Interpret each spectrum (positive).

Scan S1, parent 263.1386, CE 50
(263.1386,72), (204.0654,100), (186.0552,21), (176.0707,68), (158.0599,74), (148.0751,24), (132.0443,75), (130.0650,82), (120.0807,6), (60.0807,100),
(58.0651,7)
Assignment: The ion is C14H19N2O3+. Elutes at 2.7 min.
Fragment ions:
  58.0651: C3H8N+
  60.0807: C3H10N+
  120.0807: C8H10N+ loss of C6H9NO3
  130.0650: C9H8N+ loss of C5H11NO3
  132.0443: C8H6NO+ loss of C6H13NO2
  148.0751: C9H10NO+ loss of C5H9NO2
  158.0599: C10H8NO+ loss of C4H11NO2
  176.0707: C10H10NO2+ loss of C4H9NO
  186.0552: C11H8NO2+ loss of C3H11NO
  204.0654: C11H10NO3+ loss of C3H9N
  263.1386: precursor
Ranked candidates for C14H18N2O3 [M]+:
  C[N+](C)(C)C(Cc1c[nH]c2ccc(O)cc12)C(=O)[O-] 0.30
  not listed 0.70

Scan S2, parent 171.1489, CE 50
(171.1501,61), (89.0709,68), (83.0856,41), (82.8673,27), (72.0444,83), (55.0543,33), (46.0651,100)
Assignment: Best structure, with high confidence: 3-Cyclohexyl-1,1-dimethylurea, CN(C)C(=O)NC1CCCCC1 (C9H18N2O, [M+H]+). Class: Organic carbonic acids and derivatives. Elutes at 2.7 min.
Fragment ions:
  46.0651: C2H8N+ loss of C7H11NO
  55.0543: C4H7+ loss of C5H12N2O
  72.0444: C3H6NO+ loss of C6H13N
  83.0856: C6H11+ from *C1CCCCC1
  89.0709: C3H9N2O+ loss of C6H10
  171.1501: precursor
Ranked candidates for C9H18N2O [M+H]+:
  3-Cyclohexyl-1,1-dimethylurea, CN(C)C(=O)NC1CCCCC1 0.92
  not listed 0.08

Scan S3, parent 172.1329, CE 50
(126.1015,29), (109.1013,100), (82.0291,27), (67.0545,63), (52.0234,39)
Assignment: The ion is C9H18NO2+. Elutes at 2.7 min.
Fragment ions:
  67.0545: C5H7+ loss of C4H11NO2
  82.0291: C4H4NO+ loss of C5H14O
  109.1013: C8H13+ loss of CH5NO2
Ranked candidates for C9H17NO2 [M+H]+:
  1-Amino-4-ethylcyclohexanecarboxylic acid, CCC1CCC(N)(C(=O)O)CC1 0.29
  not listed 0.71

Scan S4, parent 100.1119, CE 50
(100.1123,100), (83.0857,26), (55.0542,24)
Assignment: The ion is C6H14N+. Elutes at 2.7 min.
Fragment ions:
  55.0542: C4H7+ loss of C2H7N
  83.0857: C6H11+ loss of NH3
  100.1123: precursor

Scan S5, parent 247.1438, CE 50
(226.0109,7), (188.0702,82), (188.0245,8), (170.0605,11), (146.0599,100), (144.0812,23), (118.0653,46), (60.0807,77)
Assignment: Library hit: Hypaphorine; C14H18N2O2; [M+H]+; C[N+](C)(C)C(Cc1c[nH]c2ccccc12)C(=O)[O-]. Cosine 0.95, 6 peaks. Elutes at 2.7 min.
Fragment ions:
  60.0807: C3H10N+ protonated trimethylamine
  118.0653: C8H8N+ from *c1c[nH]c2ccccc12
  144.0812: C10H10N+ loss of C4H9NO2
  146.0599: C9H8NO+ loss of C5H11NO
  170.0605: C11H8NO+ loss of C3H11NO
  188.0702: C11H10NO2+ loss of C3H9N

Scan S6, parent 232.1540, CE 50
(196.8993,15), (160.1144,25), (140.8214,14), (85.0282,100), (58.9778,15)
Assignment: The ion is C11H22NO4+. Elutes at 2.7 min.
Fragment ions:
  85.0282: C4H5O2+ loss of C7H17NO2

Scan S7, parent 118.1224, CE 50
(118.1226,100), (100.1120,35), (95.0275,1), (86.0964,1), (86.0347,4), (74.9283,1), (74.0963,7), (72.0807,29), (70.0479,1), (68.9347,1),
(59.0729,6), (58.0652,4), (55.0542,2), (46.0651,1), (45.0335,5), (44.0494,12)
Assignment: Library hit: N,N-Diethylethanolamine; C6H15NO; [M+H]+; CCN(CC)CCO. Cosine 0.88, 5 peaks. Elutes at 2.7 min.
Fragment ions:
  44.0494: C2H6N+ loss of C4H10O
  45.0335: C2H5O+ loss of C4H11N
  72.0807: C4H10N+ loss of C2H6O
  74.0963: C4H12N+ loss of C2H4O
  100.1120: C6H14N+ loss of H2O
  118.1226: precursor

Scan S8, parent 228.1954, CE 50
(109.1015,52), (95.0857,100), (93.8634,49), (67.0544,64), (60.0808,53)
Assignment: The ion is C13H26NO2+. Elutes at 2.7 min.
Fragment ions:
  60.0808: C3H10N+ loss of C10H16O2
  67.0544: C5H7+ loss of C8H19NO2
  95.0857: C7H11+ loss of C6H15NO2
  109.1015: C8H13+ loss of C5H13NO2

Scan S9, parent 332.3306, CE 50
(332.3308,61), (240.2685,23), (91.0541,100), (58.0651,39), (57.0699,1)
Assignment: Benzyl-dimethyl-tetradecylammonium, CCCCCCCCCCCCCC[N+](C)(C)Cc1ccccc1 or a close isomer (C23H42N, [M]+). Elutes at 2.8 min.
Fragment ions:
  58.0651: C3H8N+
  91.0541: C7H7+
  240.2685: C16H34N+ loss of C7H8
  332.3308: precursor
Ranked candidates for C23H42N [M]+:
  Benzyl-dimethyl-tetradecylammonium, CCCCCCCCCCCCCC[N+](C)(C)Cc1ccccc1 0.97
  not listed 0.03

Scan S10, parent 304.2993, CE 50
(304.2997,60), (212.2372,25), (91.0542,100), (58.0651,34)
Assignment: Benzododecinium, CCCCCCCCCCCC[N+](C)(C)Cc1ccccc1 or a close isomer (C21H38N, [M]+). Elutes at 2.8 min.
Fragment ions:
  58.0651: C3H8N+
  91.0542: C7H7+
  212.2372: C14H30N+ loss of C7H8
  304.2997: precursor
Ranked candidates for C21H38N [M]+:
  Benzododecinium, CCCCCCCCCCCC[N+](C)(C)Cc1ccccc1 0.97
  not listed 0.03

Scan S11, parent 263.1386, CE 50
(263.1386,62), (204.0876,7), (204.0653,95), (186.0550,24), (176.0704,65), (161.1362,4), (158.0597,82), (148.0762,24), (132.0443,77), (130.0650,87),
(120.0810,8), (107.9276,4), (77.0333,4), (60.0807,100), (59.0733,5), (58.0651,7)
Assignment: The ion is C14H19N2O3+. Elutes at 2.8 min.
Fragment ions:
  58.0651: C3H8N+
  60.0807: C3H10N+
  120.0810: C8H10N+ loss of C6H9NO3
  130.0650: C9H8N+ loss of C5H11NO3
  132.0443: C8H6NO+ loss of C6H13NO2
  148.0762: C9H10NO+ loss of C5H9NO2
  158.0597: C10H8NO+ loss of C4H11NO2
  176.0704: C10H10NO2+ loss of C4H9NO
  186.0550: C11H8NO2+ loss of C3H11NO
  204.0653: C11H10NO3+ loss of C3H9N
  263.1386: precursor

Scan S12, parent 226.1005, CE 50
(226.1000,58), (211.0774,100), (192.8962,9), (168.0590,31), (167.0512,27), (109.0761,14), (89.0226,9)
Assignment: Likely formula C10H15N3OS ([M+H]+, ion C10H16N3OS+). Elutes at 2.8 min.
Fragment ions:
  109.0761: C6H9N2+ loss of C4H7NOS
  167.0512: C7H9N3S+•
  168.0590: C7H10N3S+ loss of C3H6O
  211.0774: C9H13N3OS+•
  226.1000: precursor

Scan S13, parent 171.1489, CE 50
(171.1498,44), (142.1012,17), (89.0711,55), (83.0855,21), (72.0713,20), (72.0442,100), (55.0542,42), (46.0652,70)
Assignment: Best structure, with high confidence: 3-Cyclohexyl-1,1-dimethylurea, CN(C)C(=O)NC1CCCCC1 (C9H18N2O, [M+H]+). Class: Organic carbonic acids and derivatives. Elutes at 2.8 min.
Fragment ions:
  46.0652: C2H8N+ loss of C7H11NO
  55.0542: C4H7+ loss of C5H12N2O
  72.0442: C3H6NO+ loss of C6H13N
  83.0855: C6H11+ from *C1CCCCC1
  89.0711: C3H9N2O+ loss of C6H10
  171.1498: precursor
Ranked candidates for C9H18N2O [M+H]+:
  3-Cyclohexyl-1,1-dimethylurea, CN(C)C(=O)NC1CCCCC1 0.92
  not listed 0.08

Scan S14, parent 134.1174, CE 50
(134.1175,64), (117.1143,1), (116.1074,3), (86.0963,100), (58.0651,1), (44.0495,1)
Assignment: The ion is C6H16NO2+. Class: Organonitrogen compounds. Elutes at 2.8 min.
Fragment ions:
  86.0963: C5H12N+ loss of CH4O2
  134.1175: precursor

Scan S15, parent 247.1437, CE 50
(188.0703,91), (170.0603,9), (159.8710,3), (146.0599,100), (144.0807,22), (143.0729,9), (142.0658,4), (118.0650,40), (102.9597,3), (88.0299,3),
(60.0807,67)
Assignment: Neutral formula C14H18N2O2 ([M+H]+); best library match Hypaphorine, SMILES C[N+](C)(C)C(Cc1c[nH]c2ccccc12)C(=O)[O-]. Stereochemistry is not determined. Class: Organic acids and derivatives > Carboxylic acids and derivatives. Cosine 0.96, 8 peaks. Elutes at 2.8 min.
Fragment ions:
  60.0807: C3H10N+ protonated trimethylamine
  118.0650: C8H8N+ from *c1c[nH]c2ccccc12
  142.0658: C10H8N+ loss of C4H11NO2
  144.0807: C10H10N+ loss of C4H9NO2
  146.0599: C9H8NO+ loss of C5H11NO
  170.0603: C11H8NO+ loss of C3H11NO
  188.0703: C11H10NO2+ loss of C3H9N

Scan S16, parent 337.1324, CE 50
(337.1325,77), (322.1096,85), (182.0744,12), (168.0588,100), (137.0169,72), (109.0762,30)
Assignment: Best ion formula, uncertain: C15H21N4O3S+. Elutes at 2.8 min.
Fragment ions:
  109.0762: C6H9N2+
  137.0169: C6H5N2S+
  168.0588: C7H10N3S+ loss of C8H11NO3
  182.0744: C8H12N3S+ loss of C7H9NO3
  322.1096: C14H18N4O3S+•
  337.1325: precursor

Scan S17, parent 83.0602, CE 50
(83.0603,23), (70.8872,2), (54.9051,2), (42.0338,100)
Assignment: The ion is C4H7N2+. Elutes at 2.8 min.
Fragment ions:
  42.0338: C2H4N+ loss of C2H3N
  83.0603: precursor

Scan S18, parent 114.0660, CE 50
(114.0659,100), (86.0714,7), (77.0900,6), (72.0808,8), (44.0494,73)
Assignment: Likely formula C4H7N3O ([M+H]+, ion C4H8N3O+). Elutes at 2.8 min.
Fragment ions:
  44.0494: C2H6N+ loss of C2H2N2O
  86.0714: C3H8N3+ loss of CO
  114.0659: precursor
Ranked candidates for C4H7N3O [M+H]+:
  Creatinine, CN1CC(=O)NC1=N 0.30
  not listed 0.70

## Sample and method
Organism: Homo sapiens (uninfected)
Instrument: Thermo Orbitrap Exploris 240
Material: red blood cells
Dose: 41 µM
Time: 8 h
Health: uninfected
Run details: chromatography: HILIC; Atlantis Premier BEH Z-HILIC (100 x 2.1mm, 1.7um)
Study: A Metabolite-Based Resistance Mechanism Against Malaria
